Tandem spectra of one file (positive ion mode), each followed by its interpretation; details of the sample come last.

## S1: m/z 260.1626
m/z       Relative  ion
243.1369  100       C11H19N2O4+ (loss of NH3)
260.1632  57        C11H22N3O4+ (precursor)
197.1311  54        C10H17N2O2+ (loss of CH5NO2)
242.1530  46        C11H20N3O3+ (loss of H2O)
132.1043  39        C6H14NO2+ (loss of C5H8N2O2)
86.0959   24        C5H12N+ (loss of C6H10N2O4)
84.0446   20        C4H6NO+ (loss of C7H16N2O3)
129.0692  14        C10H9+ (loss of CH13N3O4)
83.0600   12        C4H7N2+ (loss of C7H15NO4)
187.1423  11
244.1395  10
129.1015  8         C6H13N2O+ (loss of C5H9NO3)
215.1417  8         C10H19N2O3+ (loss of CH3NO)
102.0554  8         C4H8NO2+ (loss of C7H14N2O2)
147.1137  7         C6H15N2O2+ (loss of C5H7NO2)
101.0744  7
185.1340  7
110.0727  6         C5H8N3+ (loss of C6H14O4)
130.0879  6         C6H12NO2+ (loss of C5H10N2O2)
175.1211  6
120.0866  5
142.1278  5
Annotation: Likely formula C11H21N3O4 ([M+H]+, ion C11H22N3O4+). Class: Carboxylic acids and derivatives. Confidence 0.96. Eluted at 86 s.

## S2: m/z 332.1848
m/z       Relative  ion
201.0900  100       C8H13N2O4+ (loss of C6H13NO2)
243.1372  94        C11H19N2O4+ (loss of C3H7NO2)
86.0958   84        C5H12N+
332.1848  67        C14H26N3O6+ (precursor)
173.0946  44        C7H13N2O3+ (loss of C7H13NO3)
102.0552  32        C4H8NO2+
215.1413  29        C10H19N2O3+ (loss of C4H7NO3)
132.1033  29        C6H14NO2+
213.1616  23        C11H21N2O2+ (loss of C3H5NO4)
330.2014  23
313.1880  22
215.1069  20
185.1668  19        C10H21N2O+ (loss of C4H5NO5)
155.0826  18        C7H11N2O2+ (loss of C7H15NO4)
242.1556  16
186.1260  16        C8H16N3O2+ (loss of C6H10O4)
120.0816  16        C8H10N+
219.0979  15        C8H15N2O5+ (loss of C6H11NO)
217.1220  15
203.1398  14        C9H19N2O3+ (loss of C5H7NO3)
214.1221  14
84.0444   13        C4H6NO+
Annotation: Likely formula C14H25N3O6 ([M+H]+, ion C14H26N3O6+). Confidence 0.95. Eluted at 105 s.

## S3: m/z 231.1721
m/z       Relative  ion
231.1717  100       C11H23N2O3+ (precursor)
86.0958   71        C5H12N+ (loss of C6H11NO3)
132.1011  10        C6H14NO2+ (loss of C5H9NO)
223.1119  10
129.1031  9         C6H13N2O+ (loss of C5H10O2)
185.1667  8         C10H21N2O+ (loss of CH2O2)
84.0806   8         C5H10N+ (loss of C6H13NO3)
147.1139  5         C6H15N2O2+ (loss of C5H8O)
87.0990   5
120.0796  5
187.1480  5
170.0611  4
130.0875  4         C6H12NO2+ (loss of C5H11NO)
215.1385  4         C10H19N2O3+ (loss of CH4)
175.1211  3
132.0814  3         C9H10N+ (loss of C2H13NO3)
213.1616  3         C11H21N2O2+ (loss of H2O)
136.0765  2
Annotation: Likely formula C11H22N2O3 ([M+H]+, ion C11H23N2O3+). Class: Carboxylic acids and derivatives. Confidence 0.99. Eluted at 97 s.
Ranked candidates for C11H22N2O3 [M+H]+: CCCCNCC(=O)NC(C(=O)O)C(C)C 16%; Leucylvaline, CC(C)CC(N)C(=O)NC(C(=O)O)C(C)C 4%; none of these 80%

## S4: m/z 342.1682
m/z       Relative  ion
227.1050  100       C10H15N2O4+ (loss of C5H9NO2)
342.1688  96        C15H24N3O6+ (precursor)
199.1102  54        C9H15N2O3+ (loss of C6H9NO3)
271.1599  24
116.0715  22        C5H10NO2+
340.1948  21
129.1032  19        C6H13N2O+
331.6826  18
228.1081  16
84.0441   13        C4H6NO+
110.0725  13        C5H8N3+
84.0793   12
215.1428  12
147.1137  10        C6H15N2O2+ (loss of C9H9NO4)
120.0821  9         C8H10N+
332.1878  9
209.0967  9
143.0806  9
136.0773  9         C8H10NO+
118.0875  8         C5H12NO2+
326.1680  8
207.1162  8         C11H15N2O2+ (loss of C4H9NO4)
Annotation: Likely formula C15H23N3O6 ([M+H]+, ion C15H24N3O6+). Confidence 0.93. Eluted at 95 s.
Ranked candidates for C15H23N3O6 [M+H]+: Pro-Glu-Pro, O=C(O)CCC(NC(=O)C1CCCN1)C(=O)N1CCCC1C(=O)O 24%; none of these 76%

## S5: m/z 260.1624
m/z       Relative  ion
243.1373  100       C11H19N2O4+ (loss of NH3)
197.1299  46        C10H17N2O2+ (loss of CH5NO2)
86.0964   35        C5H12N+ (loss of C6H10N2O4)
242.1521  32        C11H20N3O3+ (loss of H2O)
260.1588  28
132.1024  24        C6H14NO2+ (loss of C5H8N2O2)
129.0671  20        C5H9N2O2+ (loss of C6H13NO2)
84.0449   16        C4H6NO+ (loss of C7H16N2O3)
244.1377  11
83.0594   10        C4H7N2+ (loss of C7H15NO4)
147.1125  10        C6H15N2O2+ (loss of C5H7NO2)
196.1479  9         C10H18N3O+ (loss of CH2O2 + H2O)
102.0551  9         C4H8NO2+ (loss of C7H14N2O2)
129.1034  6         C6H13N2O+ (loss of C5H9NO3)
175.1196  6
101.0707  6         C4H9N2O+ (loss of C7H13NO3)
84.0808   6         C5H10N+ (loss of C6H12N2O4)
204.1368  6         C8H18N3O3+ (loss of C3H4O)
143.0818  5         C6H11N2O2+ (loss of C5H11NO2)
198.1357  5
171.1146  5         C8H15N2O2+ (loss of C3H7NO2)
158.0934  4
Annotation: Likely formula C11H21N3O4 ([M+H]+, ion C11H22N3O4+). Class: Carboxylic acids and derivatives. Confidence 0.97. Eluted at 87 s.

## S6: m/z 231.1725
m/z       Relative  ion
231.1726  100       C11H23N2O3+ (precursor)
86.0962   47        C5H12N+ (loss of C6H11NO3)
116.0721  6         C5H10NO2+ (loss of C6H13NO)
132.1028  4         C6H14NO2+ (loss of C5H9NO)
185.1681  4         C10H21N2O+ (loss of CH2O2)
214.1452  4         C11H20NO3+ (loss of NH3)
117.0738  3
87.0990   3
118.0878  3         C5H12NO2+ (loss of C6H11NO)
168.1422  2
212.0963  2
147.1130  2
100.0755  1
229.1582  1
Annotation: Ion formula C11H23N2O3+; adduct and structure open. Class: Carboxylic acids and derivatives. Confidence 1.00. Eluted at 113 s.

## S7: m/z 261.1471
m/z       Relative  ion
261.1477  100       C11H21N2O5+ (precursor)
86.0963   67        C5H12N+ (loss of C6H9NO5)
132.1024  49        C6H14NO2+ (loss of C5H7NO3)
120.0824  17
244.1200  15        C11H18NO5+ (loss of NH3)
198.1142  14        C10H16NO3+ (loss of CH5NO2)
84.0434   11        C4H6NO+ (loss of C7H15NO4)
104.0515  11
147.1146  10
136.0757  8
130.0880  7
130.0503  7         C5H8NO3+ (loss of C6H13NO2)
243.1346  6         C11H19N2O4+ (loss of H2O)
129.1024  6
215.1426  6
133.1050  6
188.0759  5
150.0595  5
87.0994   4
219.1501  4
84.0802   3
245.0920  3
Annotation: Formula C11H20N2O5, ion [M+H]+. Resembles gamma-Glutamylleucine (CC(C)CC(N=C(O)CCC(N)C(=O)O)C(=O)O) but not peak for peak; possibly an isomer. Compound class: Carboxylic acids and derivatives. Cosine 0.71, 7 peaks. Eluted at 117 s.

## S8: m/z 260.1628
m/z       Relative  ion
243.1373  100       C11H19N2O4+ (loss of NH3)
242.1520  48        C11H20N3O3+ (loss of H2O)
197.1304  46        C10H17N2O2+ (loss of CH5NO2)
260.1637  45        C11H22N3O4+ (precursor)
86.0964   32        C5H12N+ (loss of C6H10N2O4)
84.0440   25        C4H6NO+ (loss of C7H16N2O3)
132.1033  24        C6H14NO2+ (loss of C5H8N2O2)
196.1444  11        C10H18N3O+ (loss of CH2O2 + H2O)
147.1153  11        C6H15N2O2+ (loss of C5H7NO2)
102.0565  10        C4H8NO2+ (loss of C7H14N2O2)
143.1203  10        C7H15N2O+ (loss of C4H7NO3)
244.1402  8
129.1055  7
198.1308  7
101.0709  6         C4H9N2O+ (loss of C7H13NO3)
171.1144  6         C8H15N2O2+ (loss of C3H7NO2)
187.1472  6         C9H19N2O2+ (loss of C2H3NO2)
225.1260  6         C11H17N2O3+ (loss of H2O + NH3)
84.0807   6         C5H10N+ (loss of C6H12N2O4)
215.1427  5         C10H19N2O3+ (loss of CH3NO)
118.0872  5         C5H12NO2+ (loss of C6H10N2O2)
214.1605  5
Annotation: Likely formula C11H21N3O4 ([M+H]+, ion C11H22N3O4+). Class: Carboxylic acids and derivatives. Confidence 0.97. Eluted at 85 s.

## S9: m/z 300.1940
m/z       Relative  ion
300.1961  100       C14H26N3O4+ (precursor)
86.0963   49        C5H12N+
169.0988  37        C8H13N2O2+ (loss of C6H13NO2)
141.1029  30        C7H13N2O+ (loss of C7H13NO3)
229.1568  17        C11H21N2O3+ (loss of C3H5NO)
199.1829  16        C11H23N2O+ (loss of C3H3NO3)
129.1035  14        C6H13N2O+ (loss of C8H13NO3)
116.0720  9         C5H10NO2+ (loss of C9H16N2O2)
227.1745  7         C12H23N2O2+ (loss of C2H3NO2)
84.0809   7         C5H10N+
132.1038  7         C6H14NO2+ (loss of C8H12N2O2)
147.1138  6         C6H15N2O2+ (loss of C8H11NO2)
203.1389  6         C9H19N2O3+ (loss of C5H7NO)
110.0705  5         C5H8N3+ (loss of C9H18O4)
175.1214  5
230.1559  5
157.1361  5         C8H17N2O+ (loss of C6H9NO3)
189.1259  5         C8H17N2O3+ (loss of C6H9NO)
201.1255  4         C9H17N2O3+ (loss of C5H9NO)
130.0865  4         C6H12NO2+ (loss of C8H14N2O2)
104.0534  4
187.1412  4
Annotation: Likely formula C14H25N3O4 ([M+H]+, ion C14H26N3O4+). Confidence 0.94. Eluted at 122 s.
Ranked candidates for C14H25N3O4 [M+H]+: Ala-Pro-Ile, CCC(C)C(NC(=O)C1CCCN1C(=O)C(C)N)C(=O)O 14%; Ala-Pro-Leu, CC(C)CC(NC(=O)C1CCCN1C(=O)C(C)N)C(=O)O 7%; none of these 79%

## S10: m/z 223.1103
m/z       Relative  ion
120.0816  100       C8H10N+ (loss of C3H5NO3)
166.0887  93        C9H12NO2+ (loss of C2H3NO)
223.1105  77        C11H15N2O3+ (precursor)
177.1038  28        C10H13N2O+ (loss of CH2O2)
86.0963   22        C5H12N+ (loss of C6H3NO3)
143.1186  16
175.1232  12
84.0807   11        C5H10N+ (loss of C6H5NO3)
158.0953  8
129.1042  6
149.0605  5         C9H9O2+ (loss of C2H6N2O)
116.0723  5         C5H10NO2+ (loss of C6H5NO)
147.1116  5
185.1004  5
121.0815  5
131.0514  4         C9H7O+ (loss of C2H8N2O2)
213.1304  4
130.0889  4
173.1304  4
167.0938  4
205.0987  3
Annotation: [M+H]+ of C11H14N2O3: Glycyl-phenylalanine, NCC(=O)NC(Cc1ccccc1)C(=O)O, or an isomer much like it. Class: Carboxylic acids and derivatives. Confidence 0.96. Eluted at 106 s.
Ranked candidates for C11H14N2O3 [M+H]+: Glycyl-phenylalanine, NCC(=O)NC(Cc1ccccc1)C(=O)O 96%; none of these 4%

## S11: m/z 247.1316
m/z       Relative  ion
247.1301  100       C10H19N2O5+ (precursor)
229.1203  41        C10H17N2O4+ (loss of H2O)
118.0865  38        C5H12NO2+ (loss of C5H7NO3)
212.0934  38        C10H14NO4+ (loss of H2O + NH3)
187.1089  27        C8H15N2O3+ (loss of C2H4O2)
166.0873  25        C9H12NO2+ (loss of CH7NO3)
141.1040  23        C7H13N2O+ (loss of C3H6O4)
230.1032  20        C10H16NO5+ (loss of NH3)
200.1400  15
184.1003  15
86.0956   15        C5H12N+ (loss of C5H7NO5)
201.1249  12        C9H17N2O3+ (loss of CH2O2)
84.0456   11        C4H6NO+ (loss of C6H13NO4)
132.1031  10        C6H14NO2+ (loss of C4H5NO3)
87.0565   9         C3H7N2O+ (loss of C7H12O4)
130.0518  7         C5H8NO3+ (loss of C5H11NO2)
183.1144  6         C9H15N2O2+ (loss of CH2O2 + H2O)
147.1162  6
171.1125  6         C8H15N2O2+ (loss of C2H4O3)
110.0224  5
155.1180  5         C8H15N2O+ (loss of C2H4O4)
228.1364  5
Annotation: Ion formula C10H19N2O5+; adduct and structure open. Class: Carboxylic acids and derivatives. Confidence 1.00. Eluted at 73 s.

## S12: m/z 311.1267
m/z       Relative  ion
311.1270  100       C14H19N2O6+ (precursor)
182.0836  97        C9H12NO3+ (loss of C5H7NO3)
136.0768  84        C8H10NO+ (loss of C6H9NO5)
165.0560  72        C9H9O3+ (loss of C5H10N2O3)
86.0961   36
120.0817  33
84.0441   25        C4H6NO+
123.0459  19        C7H7O2+ (loss of C7H12N2O4)
183.0848  19
213.1267  19
205.1005  18
119.0512  15        C8H7O+ (loss of C6H12N2O5)
147.0461  15        C9H7O2+ (loss of C5H12N2O4)
129.1031  15
147.1141  15
309.1709  15
84.0807   13
301.1728  13
300.6786  12
177.1036  12
215.1390  11
276.1554  11
Annotation: C14H18N2O6, [M+H]+: Glutamyltyrosine or an isomer (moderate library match). NC(CCC(O)=NC(Cc1ccc(O)cc1)C(=O)O)C(=O)O The isomer alpha-Glutamyl-Tyrosine (NC(CCC(=O)O)C(=O)NC(Cc1ccc(O)cc1)C(=O)O) fits about as well. Compound class: Carboxylic acids and derivatives. Eluted at 97 s.

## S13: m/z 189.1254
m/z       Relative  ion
189.1255  100       C8H17N2O3+ (precursor)
143.1194  90        C7H15N2O+ (loss of CH2O2)
132.1031  49        C6H14NO2+ (loss of C2H3NO)
86.0963   20        C5H12N+ (loss of C3H5NO3)
171.1157  17        C8H15N2O2+ (loss of H2O)
144.1219  10
Annotation: Likely formula C8H16N2O3 ([M+H]+, ion C8H17N2O3+). Class: Carboxylic acids and derivatives. Confidence 1.00. Eluted at 83 s.
Ranked candidates for C8H16N2O3 [M+H]+: Gly-Ile, CCC(C)C(NC(=O)CN)C(=O)O 17%; none of these 83%

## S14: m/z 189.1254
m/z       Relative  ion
189.1256  100       C8H17N2O3+ (precursor)
143.1192  79        C7H15N2O+ (loss of CH2O2)
132.1030  50        C6H14NO2+ (loss of C2H3NO)
86.0966   27        C5H12N+ (loss of C3H5NO3)
144.1221  8
171.1125  7         C8H15N2O2+ (loss of H2O)
133.1071  5
118.0884  2
75.0551   2
Annotation: Likely formula C8H16N2O3 ([M+H]+, ion C8H17N2O3+). Class: Carboxylic acids and derivatives. Confidence 1.00. Eluted at 84 s.
Ranked candidates for C8H16N2O3 [M+H]+: Gly-Ile, CCC(C)C(NC(=O)CN)C(=O)O 17%; none of these 83%

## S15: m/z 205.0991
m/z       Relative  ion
188.0724  100       C11H10NO2+ (loss of NH3)
205.0990  25        C11H13N2O2+ (precursor)
146.0612  24        C9H8NO+ (loss of C2H5NO)
189.0757  10
118.0654  6         C8H8N+ (loss of C3H5NO2)
144.0814  6         C10H10N+ (loss of CH3NO2)
159.0919  5         C10H11N2+ (loss of CH2O2)
132.0818  4         C9H10N+ (loss of C2H3NO2)
Annotation: [M+H]+ of Tryptophan (C11H12N2O2); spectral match. NC(Cc1c[nH]c2ccccc12)C(=O)O The isomer O=C(O)CNCc1c[nH]c2ccccc12 fits about as well. Class: Organoheterocyclic compounds / Indoles and derivatives. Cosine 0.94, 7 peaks. Co-elutes with S12, which gives this ion as a fragment: possibly formed in the source. Eluted at 100 s.

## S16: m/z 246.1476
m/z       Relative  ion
86.0961   100       C5H12N+ (loss of C5H8N2O4)
143.1201  80        C7H15N2O+ (loss of C3H5NO3)
171.1135  78        C8H15N2O2+ (loss of C2H5NO2)
147.1145  74        C6H15N2O2+ (loss of C4H5NO2)
229.1223  70
132.1030  62        C6H14NO2+ (loss of C4H6N2O2)
246.1463  48        C10H20N3O4+ (precursor)
130.0873  39        C6H12NO2+ (loss of C4H8N2O2)
84.0793   38
116.0700  30        C5H10NO2+ (loss of C5H10N2O2)
212.0924  30
84.0442   29        C4H6NO+ (loss of C6H14N2O3)
141.1059  28
187.1091  24        C8H15N2O3+ (loss of C2H5NO)
175.1216  20
129.1031  17        C6H13N2O+ (loss of C4H7NO3)
228.1374  16        C10H18N3O3+ (loss of H2O)
201.1295  15
200.1386  15        C9H18N3O2+ (loss of CH2O2)
124.0434  15
118.0883  14        C5H12NO2+ (loss of C5H8N2O2)
183.1153  14        C9H15N2O2+ (loss of CH5NO2)
Annotation: Likely formula C10H19N3O4 ([M+H]+, ion C10H20N3O4+). Confidence 0.99. Eluted at 89 s.

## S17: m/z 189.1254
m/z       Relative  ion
189.1260  100       C8H17N2O3+ (precursor)
132.1028  78        C6H14NO2+ (loss of C2H3NO)
143.1190  67        C7H15N2O+ (loss of CH2O2)
86.0965   33        C5H12N+ (loss of C3H5NO3)
118.0869  7         C5H12NO2+ (loss of C3H5NO)
144.1188  5
171.1154  5         C8H15N2O2+ (loss of H2O)
120.0823  4
130.0878  4         C6H12NO2+ (loss of C2H5NO)
175.1188  3
87.1001   3
129.1013  3
133.1087  3
Annotation: Likely formula C8H16N2O3 ([M+H]+, ion C8H17N2O3+). Class: Carboxylic acids and derivatives. Confidence 0.98. Eluted at 95 s.
Ranked candidates for C8H16N2O3 [M+H]+: Gly-Ile, CCC(C)C(NC(=O)CN)C(=O)O 17%; none of these 83%

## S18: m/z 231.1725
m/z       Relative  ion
231.1719  100       C11H23N2O3+ (precursor)
86.0965   26        C5H12N+ (loss of C6H11NO3)
214.1441  21        C11H20NO3+ (loss of NH3)
132.1023  10        C6H14NO2+ (loss of C5H9NO)
212.0953  5
84.0801   5         C5H10N+ (loss of C6H13NO3)
116.0723  5         C5H10NO2+ (loss of C6H13NO)
117.0749  5
184.0988  4
168.1412  4         C10H18NO+ (loss of CH5NO2)
210.1429  4
87.0994   4
100.0766  3         C5H10NO+ (loss of C6H13NO2)
129.1031  3         C6H13N2O+ (loss of C5H10O2)
229.1563  3
130.0849  2
185.1684  2
120.0843  2
84.0415   2
118.0832  2
213.1306  2
130.0675  1
Annotation: Likely formula C11H22N2O3 ([M+H]+, ion C11H23N2O3+). Class: Carboxylic acids and derivatives. Confidence 0.93. Eluted at 115 s.
Ranked candidates for C11H22N2O3 [M+H]+: 2-(5-aminopentanoylamino)-4-methylpentanoic acid, CC(C)CC(NC(=O)CCCCN)C(=O)O 20%; none of these 80%

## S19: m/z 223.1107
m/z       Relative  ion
120.0824  100       C8H10N+ (loss of C3H5NO3)
166.0879  90        C9H12NO2+ (loss of C2H3NO)
223.1105  71        C11H15N2O3+ (precursor)
177.1051  41        C10H13N2O+ (loss of CH2O2)
86.0966   33        C5H12N+ (loss of C6H3NO3)
129.1049  23
143.1190  16
84.0811   14        C5H10N+ (loss of C6H5NO3)
175.1221  13
147.1150  10
173.1319  9
121.0871  8
167.0907  6
149.0624  5         C9H9O2+ (loss of C2H6N2O)
130.0859  5         C6H12NO2+ (loss of C5H3NO)
175.0887  5         C10H11N2O+ (loss of CH4O2)
176.1089  5
197.1042  5
137.0467  5
215.1194  5
159.1143  4
173.1042  4
Annotation: [M+H]+ of C11H14N2O3: Glycyl-phenylalanine, NCC(=O)NC(Cc1ccccc1)C(=O)O, or an isomer much like it. Class: Carboxylic acids and derivatives. Confidence 0.94. Eluted at 105 s.
Ranked candidates for C11H14N2O3 [M+H]+: Glycyl-phenylalanine, NCC(=O)NC(Cc1ccccc1)C(=O)O 94%; none of these 6%

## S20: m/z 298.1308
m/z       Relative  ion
280.1194  100       C14H18NO5+ (loss of H2O)
298.1315  26        C14H20NO6+ (precursor)
234.1149  25        C13H16NO3+ (loss of CH2O2 + H2O)
262.1089  22        C14H16NO4+ (loss of 2 H2O)
296.1721  11
281.1237  11
120.0812  8         C8H10N+ (loss of C6H10O6)
187.1083  7
252.1202  7
235.1181  7
263.1157  6
131.0595  5
132.0838  5
144.0822  5         C10H10N+ (loss of C4H10O6)
296.1374  5
178.0872  5         C10H12NO2+ (loss of C4H8O4)
84.0803   5         C5H10N+
216.1036  5         C13H14NO2+ (loss of CH6O4)
110.0728  4
282.1294  4
86.0975   4
198.0939  4
Annotation: Likely formula C14H19NO6 ([M+H]+, ion C14H20NO6+). Class: Carboxylic acids and derivatives. Confidence 0.92. Eluted at 91 s.
Ranked candidates for C14H19NO6 [M+H]+: O=C(O)C(Cc1ccccc1)NCC1(O)OCC(O)C1O 24%; O=C(O)C(Cc1ccccc1)NCC(=O)C(O)C(O)CO 19%; none of these 57%

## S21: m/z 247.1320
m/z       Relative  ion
247.1303  100       C10H19N2O5+ (precursor)
212.0936  50        C10H14NO4+ (loss of H2O + NH3)
118.0864  46        C5H12NO2+ (loss of C5H7NO3)
229.1204  37        C10H17N2O4+ (loss of H2O)
166.0895  29
187.1117  25
86.0964   24        C5H12N+ (loss of C5H7NO5)
141.1043  19        C7H13N2O+ (loss of C3H6O4)
130.0502  18        C5H8NO3+ (loss of C5H11NO2)
171.1144  16        C8H15N2O2+ (loss of C2H4O3)
132.1036  15        C6H14NO2+ (loss of C4H5NO3)
143.1197  13        C7H15N2O+ (loss of C3H4O4)
230.1064  13
184.0969  12        C9H14NO3+ (loss of CH5NO2)
87.0551   12        C3H7N2O+ (loss of C7H12O4)
110.0235  8         C5H4NO2+ (loss of C5H15NO3)
213.0938  8
88.0383   8         C3H6NO2+ (loss of C7H13NO3)
228.1357  7
84.0438   7         C4H6NO+ (loss of C6H13NO4)
183.1186  7
200.1414  7
Annotation: Likely formula C10H18N2O5 ([M+H]+, ion C10H19N2O5+). Class: Carboxylic acids and derivatives. Confidence 0.98. Eluted at 74 s.
Ranked candidates for C10H18N2O5 [M+H]+: gamma-glutamylvaline, CC(C)C(NC(=O)CCC(N)C(=O)O)C(=O)O 15%; none of these 85%

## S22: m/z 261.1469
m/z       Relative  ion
261.1466  100       C11H21N2O5+ (precursor)
132.1031  61        C6H14NO2+ (loss of C5H7NO3)
86.0964   34        C5H12N+ (loss of C6H9NO5)
84.0438   11        C4H6NO+ (loss of C7H15NO4)
244.1201  10        C11H18NO5+ (loss of NH3)
198.1145  10        C10H16NO3+ (loss of CH5NO2)
130.0514  9         C5H8NO3+ (loss of C6H13NO2)
120.0810  5
243.1381  5         C11H19N2O4+ (loss of H2O)
189.1245  4
133.1062  4
147.1143  3
87.0991   2
129.1052  2
245.1248  2
129.0669  2
136.0761  2
Annotation: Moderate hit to gamma-Glutamylleucine, C(C(C)C)C(N=C(O)CCC(N)C(=O)O)C(=O)O; C11H20N2O5 as [M+H]+. The formula is firmer than the structure. Class: Organic acids and derivatives / Carboxylic acids and derivatives. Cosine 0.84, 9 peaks. Eluted at 109 s.

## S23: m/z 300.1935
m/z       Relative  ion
187.1100  100       C8H15N2O3+ (loss of C6H11NO)
300.1934  82        C14H26N3O4+ (precursor)
86.0957   41        C5H12N+
213.1627  23        C11H21N2O2+ (loss of C3H5NO2)
84.0813   17        C5H10N+
185.1659  16        C10H21N2O+ (loss of C4H5NO3)
229.1567  14        C11H21N2O3+ (loss of C3H5NO)
175.1215  13
116.0717  13        C5H10NO2+ (loss of C9H16N2O2)
201.1286  10
293.1707  10
129.1030  10        C6H13N2O+ (loss of C8H13NO3)
188.1114  10
272.1777  9
211.1516  8
169.0997  7         C8H13N2O2+ (loss of C6H13NO2)
110.0715  7         C5H8N3+ (loss of C9H18O4)
298.1770  6
212.1514  6
84.0457   6         C4H6NO+
143.1204  6         C7H15N2O+ (loss of C7H11NO3)
147.1137  6         C6H15N2O2+ (loss of C8H11NO2)
Annotation: Likely formula C14H25N3O4 ([M+H]+, ion C14H26N3O4+). Confidence 0.94. Eluted at 110 s.
Ranked candidates for C14H25N3O4 [M+H]+: Ile-Pro-Ala, CCC(C)C(N)C(=O)N1CCCC1C(=O)NC(C)C(=O)O 14%; Leu-Pro-Ala, CC(C)CC(N)C(=O)N1CCCC1C(=O)NC(C)C(=O)O 10%; none of these 76%

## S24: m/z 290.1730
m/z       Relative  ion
173.1309  100       C8H17N2O2+ (loss of C4H7NO3)
290.1721  79        C12H24N3O5+ (precursor)
143.1194  65        C7H15N2O+ (loss of C5H9NO4)
201.1246  58        C9H17N2O3+ (loss of C3H7NO2)
173.0952  54
84.0806   47        C5H10N+
288.2014  47
86.0961   40        C5H12N+
131.0836  40        C5H11N2O2+ (loss of C7H13NO3)
110.0723  32        C5H8N3+ (loss of C7H16O5)
187.1463  32        C9H19N2O2+ (loss of C3H5NO3)
132.1029  31        C6H14NO2+ (loss of C6H10N2O3)
141.0668  31        C6H9N2O2+ (loss of C6H15NO3)
159.0768  31        C6H11N2O3+ (loss of C6H13NO2)
101.0718  27        C4H9N2O+ (loss of C8H15NO4)
175.1216  26
171.1166  26
147.1133  23        C6H15N2O2+ (loss of C6H9NO3)
161.0955  23
120.0650  23        C4H10NO3+ (loss of C8H14N2O2)
145.0981  22        C6H13N2O2+ (loss of C6H11NO3)
120.0790  21
Annotation: Likely formula C12H23N3O5 ([M+H]+, ion C12H24N3O5+). Confidence 0.98. Eluted at 89 s.

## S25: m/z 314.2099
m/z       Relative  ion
215.1415  100       C10H19N2O3+ (loss of C5H9NO)
314.2097  74        C15H28N3O4+ (precursor)
86.0960   40        C5H12N+
116.0715  16        C5H10NO2+ (loss of C10H18N2O2)
216.1429  15
157.0978  14        C7H13N2O2+ (loss of C8H15NO2)
136.0764  14        C8H10NO+ (loss of C7H18N2O3)
199.1826  13        C11H23N2O+ (loss of C4H5NO3)
199.1458  12        C10H19N2O2+ (loss of C5H9NO2)
129.1036  12        C6H13N2O+ (loss of C9H15NO3)
197.1289  12        C10H17N2O2+ (loss of C5H11NO2)
169.1357  10        C9H17N2O+ (loss of C6H11NO3)
229.1575  10        C11H21N2O3+ (loss of C4H7NO)
227.1788  9         C12H23N2O2+ (loss of C3H5NO2)
297.6883  9
173.1321  8         C13H17+ (loss of C2H11N3O4)
175.1200  7
298.1863  7
147.1139  7         C6H15N2O2+ (loss of C9H13NO2)
272.1720  7
84.0803   7         C5H10N+
288.6828  6
Annotation: Likely formula C15H27N3O4 ([M+H]+, ion C15H28N3O4+). Confidence 0.92. Eluted at 118 s.
Ranked candidates for C15H27N3O4 [M+H]+: Val-Pro-Val, CC(C)C(N)C(=O)N1CCCC1C(=O)NC(C(=O)O)C(C)C 10%; none of these 90%

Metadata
Sample origin: Mus musculus
Instrument: maXis
Study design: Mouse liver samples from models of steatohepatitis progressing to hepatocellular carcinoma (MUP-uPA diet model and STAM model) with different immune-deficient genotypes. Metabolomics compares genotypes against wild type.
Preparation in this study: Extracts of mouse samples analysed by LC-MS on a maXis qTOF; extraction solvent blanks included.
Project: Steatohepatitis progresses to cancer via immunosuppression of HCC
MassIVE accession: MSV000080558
